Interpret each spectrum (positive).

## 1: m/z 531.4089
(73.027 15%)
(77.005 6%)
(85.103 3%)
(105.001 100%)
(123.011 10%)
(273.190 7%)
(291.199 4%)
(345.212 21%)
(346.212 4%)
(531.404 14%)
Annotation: Likely formula C30H58O5S ([M+H]+, ion C30H59O5S+). Likely class: Carboxylic acids and derivatives. Estimated probability 0.98. RT 348 s.
Assigned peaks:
  531.404 C30H59O5S+ precursor
  345.212 C18H33O4S+
  273.190 C15H29O2S+
  123.011 C3H7O3S+
  105.001 C3H5O2S+
  77.005 C2H5OS+
  73.027 C3H5O2+
Chance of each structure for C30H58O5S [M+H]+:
  Didodecyl 3,3'-sulphinylbispropionate, CCCCCCCCCCCCOC(=O)CC[S+]([O-])CCC(=O)OCCCCCCCCCCCC, p=44%
  CCCCCCCCCCCCOC(=O)CCSCCC(=O)OCCCCCCC(O)CCCCC, p=4%
  CCCCCCCCCCCCOC(=O)CCSCC(O)C(=O)OCCCCCCCCCCCC, p=3%
  CCCCCCCCCCCCOC(=O)CCSCCC(=O)OCCCCCCCCCCCCO (in silico), p=3%
  something else, p=46%

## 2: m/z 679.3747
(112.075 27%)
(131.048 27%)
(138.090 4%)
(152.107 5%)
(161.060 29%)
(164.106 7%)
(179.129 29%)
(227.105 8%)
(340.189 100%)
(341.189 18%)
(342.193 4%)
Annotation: Composition C42H51N2O6+; not identified further. Likely class: Benzodioxoles. Estimated probability 0.97. RT 232 s.
Assigned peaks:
  340.189 C21H26NO3+
  179.129 C8H19O4+
  164.106 C10H14NO+
  161.060 C10H9O2+
  152.107 C9H14NO+
  131.048 C9H7O+
  112.075 C6H10NO+

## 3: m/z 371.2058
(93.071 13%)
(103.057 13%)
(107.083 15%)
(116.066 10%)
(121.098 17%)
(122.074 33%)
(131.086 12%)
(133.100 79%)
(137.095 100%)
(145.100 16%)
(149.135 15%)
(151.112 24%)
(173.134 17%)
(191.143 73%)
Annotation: Composition C19H31O7+; not identified further. Estimated probability 0.95. RT 137 s.
Assigned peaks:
  191.143 C13H19O+
  173.134 C13H17+
  151.112 C10H15O+
  145.100 C11H13+
  137.095 C9H13O+
  133.100 C10H13+
  131.086 C10H11+
  93.071 C7H9+

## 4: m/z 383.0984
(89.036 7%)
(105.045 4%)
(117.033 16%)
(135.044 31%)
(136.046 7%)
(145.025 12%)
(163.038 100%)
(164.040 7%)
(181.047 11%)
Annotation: Likely formula C17H18O10 ([M+H]+, ion C17H19O10+). Likely class: Cinnamic acids and derivatives. Estimated probability 0.94. RT 119 s.
Assigned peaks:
  163.038 C9H7O3+
  135.044 C8H7O2+
  117.033 C8H5O+
Chance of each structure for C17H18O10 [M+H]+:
  O=C(C=Cc1ccc(O)c(O)c1)OC1C(O)CC2(C(=O)O)OC(CO)C1O2, p=7%
  O=C(C=Cc1ccc(O)c(O)c1)OCC1OC2(C(=O)O)CC(O)C(O)C1O2, p=6%
  O=C(C=Cc1ccc(O)c(O)c1)OC1CC2OC(C(=O)O)(OC2CO)C1O, p=6%
  something else, p=81%

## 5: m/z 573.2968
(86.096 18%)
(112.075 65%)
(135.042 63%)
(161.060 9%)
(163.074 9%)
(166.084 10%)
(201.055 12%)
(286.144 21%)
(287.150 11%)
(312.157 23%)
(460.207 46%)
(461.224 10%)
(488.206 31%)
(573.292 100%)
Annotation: Likely formula C34H40N2O6 ([M+H]+, ion C34H41N2O6+). Likely class: Benzodioxoles. Estimated probability 0.95. RT 241 s.
Assigned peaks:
  573.292 C34H41N2O6+ precursor
  488.206 C29H30NO6+ loss of C5H11N
  461.224 C31H29N2O2+
  460.207 C28H30NO5+
  287.150 C14H23O6+
  286.144 C17H20NO3+
  201.055 C12H9O3+
  163.074 C10H11O2+
  161.060 C10H9O2+
  112.075 C6H10NO+
  86.096 C5H12N+
Chance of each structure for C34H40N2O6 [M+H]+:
  O=C(C1C=CC(c2ccc3c(c2)OCO3)C(C(=O)N2CCCCC2)C1CCc1ccc2c(c1)OCO2)N1CCCCC1, p=27%
  O=C(C=CC1C(CCc2ccc3c(c2)OCO3)C(C(=O)N2CCCCC2)C1c1ccc2c(c1)OCO2)N1CCCCC1, p=6%
  O=C(C1C=CC(c2ccc3c(c2)OCO3)C(CCc2ccc3c(c2)OCO3)C1C(=O)N1CCCCC1)N1CCCCC1 (in silico), p=5%
  something else, p=62%

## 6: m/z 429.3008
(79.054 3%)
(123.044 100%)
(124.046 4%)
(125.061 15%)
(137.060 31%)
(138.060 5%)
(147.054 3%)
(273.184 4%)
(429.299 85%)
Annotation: Likely formula C27H40O4 ([M+H]+, ion C27H41O4+). Likely class: Phenols. Estimated probability 0.98. RT 239 s.
Assigned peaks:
  429.299 C27H41O4+ precursor
  137.060 C8H9O2+
  125.061 C7H9O2+
  123.044 C7H7O2+
Chance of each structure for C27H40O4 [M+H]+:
  bisgravillol, COc1cc(O)cc(CCCCCCCCCCCCCCc2cc(O)cc(O)c2)c1, p=19%
  Cc1c(O)cc(CCCCCCCCCCCCCCc2cc(O)cc(O)c2)cc1O, p=5%
  Oc1cc(O)cc(CCCCCCCCCCCCCCCc2cc(O)cc(O)c2)c1 (in silico), p=4%
  something else, p=72%

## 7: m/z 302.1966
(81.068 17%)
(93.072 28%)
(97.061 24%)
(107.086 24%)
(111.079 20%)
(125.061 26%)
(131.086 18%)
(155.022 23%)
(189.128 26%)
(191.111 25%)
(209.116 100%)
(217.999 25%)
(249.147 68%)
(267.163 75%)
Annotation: Composition C15H28NO5+; not identified further. Estimated probability 0.93. RT 143 s.
Assigned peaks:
  249.147 C15H21O3+ loss of 2 H2O + NH3
  209.116 C12H17O3+ loss of C3H11NO2
  189.128 C13H17O+
  131.086 C10H11+
  125.061 C7H9O2+
  111.079 C7H11O+
  107.086 C8H11+
  93.072 C7H9+
  81.068 C6H9+

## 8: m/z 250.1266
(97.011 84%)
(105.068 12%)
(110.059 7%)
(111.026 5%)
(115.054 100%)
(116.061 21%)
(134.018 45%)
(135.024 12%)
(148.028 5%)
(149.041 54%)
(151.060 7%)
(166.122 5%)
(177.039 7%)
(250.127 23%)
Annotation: Composition C14H20NOS+; not identified further. Likely class: Fatty Acyls. Estimated probability 0.98. RT 202 s.
Assigned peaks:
  250.127 C14H20NOS+ precursor
  177.039 C10H9OS+ loss of C4H11N
  166.122 C10H16NO+ loss of C4H4S
  149.041 C9H9S+
  115.054 C9H7+
  111.026 C6H7S+
  110.059 C6H8NO+
  97.011 C5H5S+

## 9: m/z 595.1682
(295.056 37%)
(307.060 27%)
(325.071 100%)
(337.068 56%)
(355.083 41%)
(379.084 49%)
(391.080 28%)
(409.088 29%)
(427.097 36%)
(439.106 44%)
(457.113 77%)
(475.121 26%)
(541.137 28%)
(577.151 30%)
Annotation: Composition C27H31O15+; not identified further. Estimated probability 1.00. RT 115 s.
Assigned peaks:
  577.151 C27H29O14+ loss of H2O
  541.137 C27H25O12+ loss of 3 H2O
  475.121 C23H23O11+
  457.113 C23H21O10+
  439.106 C16H23O14+
  379.084 C14H19O12+
  337.068 C19H13O6+
  325.071 C18H13O6+
  307.060 C18H11O5+

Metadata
Mass spectrometer: Maxis II HD Bruker q-TOF
Study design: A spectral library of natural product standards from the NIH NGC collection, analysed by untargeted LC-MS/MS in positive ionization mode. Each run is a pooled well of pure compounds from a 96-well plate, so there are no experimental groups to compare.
Sample metadata: run type: standard; material: (2E,4E)-N-(2-methylpropyl)-6-thiophen-2-ylhexa-2,4-dienamide
Data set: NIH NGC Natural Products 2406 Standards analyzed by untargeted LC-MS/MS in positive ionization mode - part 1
